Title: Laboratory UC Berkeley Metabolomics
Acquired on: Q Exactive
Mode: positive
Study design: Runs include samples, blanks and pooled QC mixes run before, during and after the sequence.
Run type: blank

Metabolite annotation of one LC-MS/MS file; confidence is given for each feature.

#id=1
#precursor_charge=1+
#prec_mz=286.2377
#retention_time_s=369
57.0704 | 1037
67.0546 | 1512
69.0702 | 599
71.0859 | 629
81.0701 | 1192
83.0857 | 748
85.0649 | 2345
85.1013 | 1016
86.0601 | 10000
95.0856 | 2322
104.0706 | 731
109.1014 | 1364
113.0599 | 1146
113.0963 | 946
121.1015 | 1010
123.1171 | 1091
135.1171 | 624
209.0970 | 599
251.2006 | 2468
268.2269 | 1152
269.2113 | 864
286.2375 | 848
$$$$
Ion formula C16H32NO3+; adduct and structure open.
Peak formulas, by exact mass: 286.2375 C16H32NO3+ precursor; 269.2113 C16H29O3+; 268.2269 C16H30NO2+; 251.2006 C16H27O2+; 135.1171 C10H15+; 123.1171 C9H15+; 121.1015 C9H13+; 113.0963 C7H13O+; 113.0599 C6H9O2+; 109.1014 C8H13+; 104.0706 C4H10NO2+; 95.0856 C7H11+; 86.0601 C4H8NO+; 85.1013 C6H13+; 85.0649 C5H9O+; 83.0857 C6H11+; 81.0701 C6H9+; 71.0859 C5H11+; 69.0702 C5H9+; 67.0546 C5H7+; 57.0704 C4H9+

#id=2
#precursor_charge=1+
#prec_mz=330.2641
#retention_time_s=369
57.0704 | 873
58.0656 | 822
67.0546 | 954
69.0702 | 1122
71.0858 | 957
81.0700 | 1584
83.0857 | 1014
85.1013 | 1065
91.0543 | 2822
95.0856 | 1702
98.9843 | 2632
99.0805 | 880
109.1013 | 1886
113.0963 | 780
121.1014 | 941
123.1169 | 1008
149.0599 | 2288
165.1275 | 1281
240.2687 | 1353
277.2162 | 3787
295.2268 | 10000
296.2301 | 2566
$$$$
Ion C18H36NO4+, likely [M+NH4]+ of C18H32O4; structure open.
Peak formulas, by exact mass: 295.2268 C18H31O3+; 277.2162 C18H29O2+; 240.2687 C16H34N+; 165.1275 C11H17O+; 149.0599 C9H9O2+; 123.1169 C9H15+; 121.1014 C9H13+; 113.0963 C7H13O+; 109.1013 C8H13+; 99.0805 C6H11O+; 95.0856 C7H11+; 91.0543 C7H7+; 85.1013 C6H13+; 83.0857 C6H11+; 81.0700 C6H9+; 71.0858 C5H11+; 69.0702 C5H9+; 67.0546 C5H7+; 57.0704 C4H9+

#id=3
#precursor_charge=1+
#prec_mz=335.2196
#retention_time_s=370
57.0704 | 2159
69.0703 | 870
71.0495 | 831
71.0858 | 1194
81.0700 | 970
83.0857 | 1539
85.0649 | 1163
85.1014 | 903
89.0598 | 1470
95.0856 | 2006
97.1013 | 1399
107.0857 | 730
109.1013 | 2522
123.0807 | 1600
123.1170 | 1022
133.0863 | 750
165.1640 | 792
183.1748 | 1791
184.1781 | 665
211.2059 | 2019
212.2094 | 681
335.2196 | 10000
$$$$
Ion C18H32NaO4+, likely [M+Na]+ of C18H32O4; structure open. This ion alone may not settle the call.
Peak formulas, by exact mass: 335.2196 C18H32NaO4+ precursor; 211.2059 C14H27O+; 183.1748 C12H23O+; 165.1640 C12H21+; 123.1170 C9H15+; 123.0807 C8H11O+; 109.1013 C8H13+; 107.0857 C8H11+; 97.1013 C7H13+; 95.0856 C7H11+; 85.1014 C6H13+; 85.0649 C5H9O+; 83.0857 C6H11+; 81.0700 C6H9+; 71.0858 C5H11+; 71.0495 C4H7O+; 69.0703 C5H9+; 57.0704 C4H9+

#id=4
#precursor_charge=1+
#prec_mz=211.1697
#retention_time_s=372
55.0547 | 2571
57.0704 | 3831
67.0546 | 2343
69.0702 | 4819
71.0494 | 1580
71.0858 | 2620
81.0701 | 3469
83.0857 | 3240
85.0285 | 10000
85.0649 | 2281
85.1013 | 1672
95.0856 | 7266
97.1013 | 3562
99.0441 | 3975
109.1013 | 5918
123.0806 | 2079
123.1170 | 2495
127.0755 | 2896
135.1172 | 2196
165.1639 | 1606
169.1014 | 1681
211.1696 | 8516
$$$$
Ion C13H23O2+, likely [M+H]+ of C13H22O2; structure open.
Peak formulas, by exact mass: 211.1696 C13H23O2+ precursor; 165.1639 C12H21+; 135.1172 C10H15+; 127.0755 C7H11O2+; 123.1170 C9H15+; 123.0806 C8H11O+; 109.1013 C8H13+; 99.0441 C5H7O2+; 97.1013 C7H13+; 95.0856 C7H11+; 85.1013 C6H13+; 85.0649 C5H9O+; 85.0285 C4H5O2+; 83.0857 C6H11+; 81.0701 C6H9+; 71.0858 C5H11+; 71.0494 C4H7O+; 69.0702 C5H9+; 67.0546 C5H7+; 57.0704 C4H9+; 55.0547 C4H7+

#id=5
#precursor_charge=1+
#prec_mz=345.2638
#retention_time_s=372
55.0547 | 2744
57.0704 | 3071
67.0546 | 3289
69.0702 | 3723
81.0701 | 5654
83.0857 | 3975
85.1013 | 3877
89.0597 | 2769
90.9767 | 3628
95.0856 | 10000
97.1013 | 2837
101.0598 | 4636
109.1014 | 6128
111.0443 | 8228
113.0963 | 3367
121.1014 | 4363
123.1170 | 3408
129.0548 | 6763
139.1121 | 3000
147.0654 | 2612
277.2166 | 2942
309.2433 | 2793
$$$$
Ion C19H37O5+, likely [M+H]+ of C19H36O5; structure open.
Peak formulas, by exact mass: 309.2433 C19H33O3+; 277.2166 C18H29O2+; 147.0654 C6H11O4+; 139.1121 C9H15O+; 129.0548 C6H9O3+; 123.1170 C9H15+; 121.1014 C9H13+; 113.0963 C7H13O+; 111.0443 C6H7O2+; 109.1014 C8H13+; 101.0598 C5H9O2+; 97.1013 C7H13+; 95.0856 C7H11+; 85.1013 C6H13+; 83.0857 C6H11+; 81.0701 C6H9+; 69.0702 C5H9+; 67.0546 C5H7+; 57.0704 C4H9+; 55.0547 C4H7+

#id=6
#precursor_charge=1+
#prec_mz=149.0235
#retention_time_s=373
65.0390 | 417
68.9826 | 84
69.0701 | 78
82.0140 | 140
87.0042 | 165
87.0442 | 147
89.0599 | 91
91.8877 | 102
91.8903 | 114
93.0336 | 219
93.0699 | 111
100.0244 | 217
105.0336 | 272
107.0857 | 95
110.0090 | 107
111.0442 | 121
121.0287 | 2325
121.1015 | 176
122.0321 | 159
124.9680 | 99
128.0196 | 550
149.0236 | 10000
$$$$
Ion formula C8H5O3+; adduct and structure open.
Peak formulas, by exact mass: 149.0236 C8H5O3+ precursor; 121.0287 C7H5O2+; 105.0336 C7H5O+; 93.0336 C6H5O+; 65.0390 C5H5+

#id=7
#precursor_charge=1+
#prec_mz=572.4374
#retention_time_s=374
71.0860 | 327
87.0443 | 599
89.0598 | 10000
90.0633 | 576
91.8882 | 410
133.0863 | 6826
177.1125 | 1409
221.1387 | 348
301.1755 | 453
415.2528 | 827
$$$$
Ion C28H62NO10+, likely [M+NH4]+ of C28H58O10; structure open.
Peak formulas, by exact mass: 177.1125 C8H17O4+; 133.0863 C6H13O3+; 89.0598 C4H9O2+; 87.0443 C4H7O2+
Ranked candidates for C28H58O10 [M+NH4]+: CCCCCCCCCCOCCOCCOCCOCCOCCOCCOCCOCCOCCO: 13%; CCCCCCC(CCC)OCCOCCOCCOCCOCCOCCOCCOCCOCCO: 5%; CCCCCCCCC(C)OCCOCCOCCOCCOCCOCCOCCOCCOCCO (in silico): 4%; other: 78%

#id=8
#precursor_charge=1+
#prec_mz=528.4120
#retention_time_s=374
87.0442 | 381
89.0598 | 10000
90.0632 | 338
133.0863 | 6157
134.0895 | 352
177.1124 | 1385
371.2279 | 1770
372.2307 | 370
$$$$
Ion C26H58NO9+, likely [M+NH4]+ of C26H54O9; structure open.
Peak formulas, by exact mass: 371.2279 C16H35O9+; 177.1124 C8H17O4+; 133.0863 C6H13O3+; 89.0598 C4H9O2+
Ranked candidates for C26H54O9 [M+NH4]+: CCCCCCCCCCOCCOCCOCCOCCOCCOCCOCCOCCO: 12%; CCCCCCC(CCC)OCCOCCOCCOCCOCCOCCOCCOCCO: 7%; CCCCCCCCC(C)OCCOCCOCCOCCOCCOCCOCCOCCO (in silico): 4%; other: 77%

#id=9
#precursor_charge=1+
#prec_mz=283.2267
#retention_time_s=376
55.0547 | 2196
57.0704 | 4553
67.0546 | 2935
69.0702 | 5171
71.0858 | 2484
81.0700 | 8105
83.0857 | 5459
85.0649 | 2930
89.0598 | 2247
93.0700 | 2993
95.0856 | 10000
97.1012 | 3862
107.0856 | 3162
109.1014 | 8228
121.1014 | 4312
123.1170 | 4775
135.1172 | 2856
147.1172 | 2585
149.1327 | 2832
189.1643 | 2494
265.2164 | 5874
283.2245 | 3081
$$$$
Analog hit: FA 16:1 | [M+H-H2O]+ | delta +46.0055 | +CH2O2. That gives C17H31O3+. The formula is firmer than the structure.
Peak formulas, by exact mass: 283.2245 C17H31O3+ precursor; 265.2164 C17H29O2+; 149.1327 C11H17+; 135.1172 C10H15+; 123.1170 C9H15+; 121.1014 C9H13+; 109.1014 C8H13+; 107.0856 C8H11+; 97.1012 C7H13+; 95.0856 C7H11+; 93.0700 C7H9+; 85.0649 C5H9O+; 83.0857 C6H11+; 81.0700 C6H9+; 71.0858 C5H11+; 69.0702 C5H9+; 67.0546 C5H7+; 57.0704 C4H9+; 55.0547 C4H7+

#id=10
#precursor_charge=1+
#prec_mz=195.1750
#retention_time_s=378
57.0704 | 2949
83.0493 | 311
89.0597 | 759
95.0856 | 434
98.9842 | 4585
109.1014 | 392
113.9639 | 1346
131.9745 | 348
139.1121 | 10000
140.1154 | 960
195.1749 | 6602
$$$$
Ion C13H23O+, likely [M+H]+ of C13H22O; structure open.
Peak formulas, by exact mass: 195.1749 C13H23O+ precursor; 139.1121 C9H15O+; 95.0856 C7H11+; 57.0704 C4H9+

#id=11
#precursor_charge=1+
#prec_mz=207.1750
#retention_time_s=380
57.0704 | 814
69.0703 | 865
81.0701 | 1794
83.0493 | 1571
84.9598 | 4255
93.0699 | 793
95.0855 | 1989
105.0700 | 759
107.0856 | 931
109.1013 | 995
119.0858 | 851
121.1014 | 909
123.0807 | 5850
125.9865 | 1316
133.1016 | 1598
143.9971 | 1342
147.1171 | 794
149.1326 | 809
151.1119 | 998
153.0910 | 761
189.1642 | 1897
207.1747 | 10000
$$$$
Ion formula C14H23O+; adduct and structure open.
Peak formulas, by exact mass: 207.1747 C14H23O+ precursor; 189.1642 C14H21+; 151.1119 C10H15O+; 149.1326 C11H17+; 147.1171 C11H15+; 133.1016 C10H13+; 123.0807 C8H11O+; 121.1014 C9H13+; 119.0858 C9H11+; 109.1013 C8H13+; 107.0856 C8H11+; 105.0700 C8H9+; 95.0855 C7H11+; 93.0699 C7H9+; 83.0493 C5H7O+; 81.0701 C6H9+; 69.0703 C5H9+; 57.0704 C4H9+

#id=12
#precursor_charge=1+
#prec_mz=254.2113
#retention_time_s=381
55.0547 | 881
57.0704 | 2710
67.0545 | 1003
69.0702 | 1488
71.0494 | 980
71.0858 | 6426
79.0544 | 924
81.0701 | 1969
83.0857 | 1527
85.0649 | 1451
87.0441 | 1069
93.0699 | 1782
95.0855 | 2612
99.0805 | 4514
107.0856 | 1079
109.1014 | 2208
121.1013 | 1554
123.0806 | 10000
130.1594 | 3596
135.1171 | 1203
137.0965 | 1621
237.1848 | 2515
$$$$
Ion formula C15H28NO2+; adduct and structure open.
Peak formulas, by exact mass: 237.1848 C15H25O2+; 137.0965 C9H13O+; 135.1171 C10H15+; 123.0806 C8H11O+; 121.1013 C9H13+; 109.1014 C8H13+; 107.0856 C8H11+; 99.0805 C6H11O+; 95.0855 C7H11+; 93.0699 C7H9+; 87.0441 C4H7O2+; 85.0649 C5H9O+; 83.0857 C6H11+; 81.0701 C6H9+; 79.0544 C6H7+; 71.0858 C5H11+; 71.0494 C4H7O+; 69.0702 C5H9+; 67.0545 C5H7+; 57.0704 C4H9+; 55.0547 C4H7+

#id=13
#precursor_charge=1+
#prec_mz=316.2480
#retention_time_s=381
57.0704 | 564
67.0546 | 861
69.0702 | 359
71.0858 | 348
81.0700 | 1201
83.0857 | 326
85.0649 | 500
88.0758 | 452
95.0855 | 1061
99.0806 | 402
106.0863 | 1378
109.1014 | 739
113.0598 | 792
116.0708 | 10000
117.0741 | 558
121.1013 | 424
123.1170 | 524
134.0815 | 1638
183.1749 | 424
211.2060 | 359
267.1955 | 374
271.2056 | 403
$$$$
Ion formula C17H34NO4+; adduct and structure open.
Peak formulas, by exact mass: 183.1749 C12H23O+; 123.1170 C9H15+; 121.1013 C9H13+; 113.0598 C6H9O2+; 109.1014 C8H13+; 99.0806 C6H11O+; 95.0855 C7H11+; 85.0649 C5H9O+; 81.0700 C6H9+; 67.0546 C5H7+; 57.0704 C4H9+

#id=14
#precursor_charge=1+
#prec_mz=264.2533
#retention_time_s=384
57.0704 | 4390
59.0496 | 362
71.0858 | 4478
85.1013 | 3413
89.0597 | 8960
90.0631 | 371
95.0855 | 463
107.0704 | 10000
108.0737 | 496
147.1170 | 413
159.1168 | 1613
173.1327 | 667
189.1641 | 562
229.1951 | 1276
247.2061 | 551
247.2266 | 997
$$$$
Ion C14H34NO3+, likely [M+NH4]+ of C14H30O3; structure open.
Peak formulas, by exact mass: 247.2266 C14H31O3+; 107.0704 C4H11O3+; 95.0855 C7H11+; 85.1013 C6H13+; 71.0858 C5H11+; 57.0704 C4H9+
Ranked candidates for C14H30O3 [M+NH4]+: 2-(2-decoxyethoxy)ethanol, CCCCCCCCCCOCCOCCO: 24%; 2-[2-(8-methylnonoxy)ethoxy]ethanol, CC(C)CCCCCCCOCCOCCO: 8%; 2-[2-(7-methylnonoxy)ethoxy]ethanol, CCC(C)CCCCCCOCCOCCO: 4%; other: 64%

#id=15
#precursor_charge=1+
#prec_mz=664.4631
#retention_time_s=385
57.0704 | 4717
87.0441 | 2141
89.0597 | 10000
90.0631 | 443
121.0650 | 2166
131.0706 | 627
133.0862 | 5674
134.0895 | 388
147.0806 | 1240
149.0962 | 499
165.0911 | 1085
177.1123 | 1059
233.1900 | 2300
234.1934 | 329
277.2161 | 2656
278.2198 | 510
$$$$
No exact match. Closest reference: Nonoxynol-9, CCCCCCCCCc1ccc(OCCOCCOCCOCCOCCOCCOCCOCCOCCO)cc1 ([M+NH4]+ 634.4525), shifted by +30.0106 (+CH2O). Likely C34H62O11, observed as [M+NH4]+. The formula is firmer than the structure.
Peak formulas, by exact mass: 277.2161 C18H29O2+; 177.1123 C8H17O4+; 165.0911 C10H13O2+; 149.0962 C10H13O+; 147.0806 C10H11O+; 133.0862 C6H13O3+; 131.0706 C6H11O3+; 121.0650 C8H9O+; 89.0597 C4H9O2+; 87.0441 C4H7O2+; 57.0704 C4H9+

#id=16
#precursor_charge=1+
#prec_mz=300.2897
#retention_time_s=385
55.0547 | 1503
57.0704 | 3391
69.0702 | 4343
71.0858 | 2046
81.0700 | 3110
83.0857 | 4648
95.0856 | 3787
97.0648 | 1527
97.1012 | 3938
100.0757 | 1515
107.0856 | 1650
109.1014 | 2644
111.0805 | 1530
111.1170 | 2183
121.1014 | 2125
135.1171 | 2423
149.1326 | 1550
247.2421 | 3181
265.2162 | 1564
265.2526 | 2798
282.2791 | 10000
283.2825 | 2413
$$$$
Ion formula C18H38NO2+; adduct and structure open. Class: Fatty Acyls.
Peak formulas, by exact mass: 282.2791 C18H36NO+; 265.2526 C18H33O+; 247.2421 C18H31+; 149.1326 C11H17+; 135.1171 C10H15+; 121.1014 C9H13+; 111.1170 C8H15+; 111.0805 C7H11O+; 109.1014 C8H13+; 107.0856 C8H11+; 100.0757 C5H10NO+; 97.1012 C7H13+; 97.0648 C6H9O+; 95.0856 C7H11+; 83.0857 C6H11+; 81.0700 C6H9+; 71.0858 C5H11+; 69.0702 C5H9+; 57.0704 C4H9+; 55.0547 C4H7+

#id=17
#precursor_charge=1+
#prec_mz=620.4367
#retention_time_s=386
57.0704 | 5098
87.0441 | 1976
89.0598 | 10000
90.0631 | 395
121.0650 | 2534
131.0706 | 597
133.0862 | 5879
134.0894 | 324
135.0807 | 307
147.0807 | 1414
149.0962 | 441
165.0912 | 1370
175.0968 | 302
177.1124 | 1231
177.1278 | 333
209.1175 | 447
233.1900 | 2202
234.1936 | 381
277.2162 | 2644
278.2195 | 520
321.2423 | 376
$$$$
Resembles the [M+NH4]+ spectrum of Nonoxynol-9 (CCCCCCCCCc1ccc(OCCOCCOCCOCCOCCOCCOCCOCCOCCO)cc1, m/z 634.4525); the precursor differs by -CH2. That gives C32H58O10 ([M+NH4]+). Suggests one CH2 fewer (demethylated form or lower homolog). The scaffold is a hypothesis.
Peak formulas, by exact mass: 321.2423 C20H33O3+; 277.2162 C18H29O2+; 233.1900 C16H25O+; 209.1175 C12H17O3+; 177.1124 C8H17O4+; 175.0968 C8H15O4+; 165.0912 C10H13O2+; 149.0962 C10H13O+; 147.0807 C10H11O+; 135.0807 C9H11O+; 133.0862 C6H13O3+; 131.0706 C6H11O3+; 121.0650 C8H9O+; 89.0598 C4H9O2+; 87.0441 C4H7O2+; 57.0704 C4H9+

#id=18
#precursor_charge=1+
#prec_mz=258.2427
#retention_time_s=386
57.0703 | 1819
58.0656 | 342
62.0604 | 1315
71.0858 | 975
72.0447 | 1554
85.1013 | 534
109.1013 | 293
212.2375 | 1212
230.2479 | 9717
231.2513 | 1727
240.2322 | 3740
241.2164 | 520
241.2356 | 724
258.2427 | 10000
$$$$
Ion C15H32NO2+, likely [M+H]+ of C15H31NO2; structure open.
Peak formulas, by exact mass: 258.2427 C15H32NO2+ precursor; 241.2164 C15H29O2+; 240.2322 C15H30NO+; 230.2479 C14H32NO+; 212.2375 C14H30N+; 85.1013 C6H13+; 72.0447 C3H6NO+; 71.0858 C5H11+; 62.0604 C2H8NO+; 57.0703 C4H9+
Ranked candidates for C15H31NO2 [M+H]+: CCCCCCCCCCCCN(C=O)CCO (in silico): 20%; other: 80%

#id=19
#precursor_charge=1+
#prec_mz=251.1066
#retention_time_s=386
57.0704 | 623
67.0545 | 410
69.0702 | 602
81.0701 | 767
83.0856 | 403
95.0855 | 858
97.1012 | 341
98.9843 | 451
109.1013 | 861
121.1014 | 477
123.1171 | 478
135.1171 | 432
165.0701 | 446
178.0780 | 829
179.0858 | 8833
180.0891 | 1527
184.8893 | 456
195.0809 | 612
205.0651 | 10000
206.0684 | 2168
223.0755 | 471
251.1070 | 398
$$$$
Ion formula C17H15O2+; adduct and structure open.
Peak formulas, by exact mass: 251.1070 C17H15O2+ precursor; 223.0755 C15H11O2+; 205.0651 C15H9O+; 195.0809 C14H11O+; 179.0858 C14H11+; 165.0701 C13H9+; 81.0701 C6H9+; 69.0702 C5H9+; 67.0545 C5H7+

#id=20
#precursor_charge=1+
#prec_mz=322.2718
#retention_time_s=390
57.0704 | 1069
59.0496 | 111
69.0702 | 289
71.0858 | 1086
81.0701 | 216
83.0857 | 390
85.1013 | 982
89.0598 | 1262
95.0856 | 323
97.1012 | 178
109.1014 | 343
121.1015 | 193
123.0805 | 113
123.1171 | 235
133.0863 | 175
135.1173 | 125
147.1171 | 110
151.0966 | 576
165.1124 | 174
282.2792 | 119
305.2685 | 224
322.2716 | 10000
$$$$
Ion formula C18H37NNaO2+; adduct and structure open. This ion alone may not settle the call.
Peak formulas, by exact mass: 322.2716 C18H37NNaO2+ precursor; 282.2792 C18H36NO+; 147.1171 C11H15+; 135.1173 C10H15+; 123.1171 C9H15+; 123.0805 C8H11O+; 121.1015 C9H13+; 109.1014 C8H13+; 97.1012 C7H13+; 95.0856 C7H11+; 85.1013 C6H13+; 83.0857 C6H11+; 81.0701 C6H9+; 71.0858 C5H11+; 69.0702 C5H9+; 59.0496 C3H7O+; 57.0704 C4H9+
